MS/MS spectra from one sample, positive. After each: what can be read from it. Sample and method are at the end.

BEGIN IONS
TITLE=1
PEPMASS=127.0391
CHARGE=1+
94.0969 5
108.0216 4
109.0282 23 C6H5O2+ (loss of H2O)
110.0269 4
127.0384 100 C6H7O3+ (precursor)
END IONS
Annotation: The ion is C6H7O3+. Eluted at 0.8 min.

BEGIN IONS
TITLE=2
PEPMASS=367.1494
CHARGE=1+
118.0644 12 C8H8N+
130.0643 29 C9H8N+
132.0799 20 C9H10N+
144.0802 45 C10H10N+
146.0595 77 C9H8NO+
147.0630 9
156.0805 33 C11H10N+
168.0792 19
170.0594 12 C11H8NO+ (loss of C6H15NO6)
172.0606 10 C7H10NO4+ (loss of C10H13NO3)
183.0914 19 C12H11N2+ (loss of C5H12O7)
184.0724 8
188.0699 100 C11H10NO2+ (loss of C6H13NO5)
189.0722 17
203.0516 8
212.0708 8
218.0645 17 C8H12NO6+ (loss of C9H11NO)
229.0966 43 C13H13N2O2+ (loss of C4H10O5)
258.1115 21 C15H16NO3+ (loss of C2H7NO4)
276.1218 18 C15H18NO4+ (loss of C2H5NO3)
303.1320 15 C16H19N2O4+ (loss of CH2O2 + H2O)
332.1118 33 C17H18NO6+ (loss of H2O + NH3)
END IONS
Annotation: C17H22N2O7, [M+H]+: 1-beta-D-Glucopyranosyl-L-tryptophan or an isomer (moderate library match). NC(Cc1cn(C2OC(CO)C(O)C(O)C2O)c2ccccc12)C(=O)O. Eluted at 0.8 min.

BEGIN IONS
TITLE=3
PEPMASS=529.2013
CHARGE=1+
130.0644 19 C9H8N+
144.0797 37 C10H10N+
146.0596 19 C9H8NO+
156.0802 21 C11H10N+
188.0699 100 C11H10NO2+
189.0739 16
205.0954 22 C11H13N2O2+
217.0930 12
218.0663 15 C8H12NO6+
229.0961 84 C13H13N2O2+
230.0986 13
240.0992 17 C12H16O5+•
258.1111 21 C15H16NO3+
276.1213 27 C15H18NO4+
277.1260 12
296.0900 12 C14H16O7+•
313.1216 12 C10H21N2O9+
314.0999 12 C14H18O8+•
331.1265 13 C17H19N2O5+ (loss of C6H14O7)
332.1134 47 C17H18NO6+ (loss of C6H15NO6)
349.1382 67 C17H21N2O6+ (loss of C6H12O6)
350.1420 22
END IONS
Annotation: Likely formula C23H32N2O12 ([M+H]+, ion C23H33N2O12+). Eluted at 0.8 min.

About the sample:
Study organism: Mus musculus
MS platform: maXis
Preparation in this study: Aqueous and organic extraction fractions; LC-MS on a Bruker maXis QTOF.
Material: chow diet
Extract: aqueous
Dataset: Mouse dataset
Accession: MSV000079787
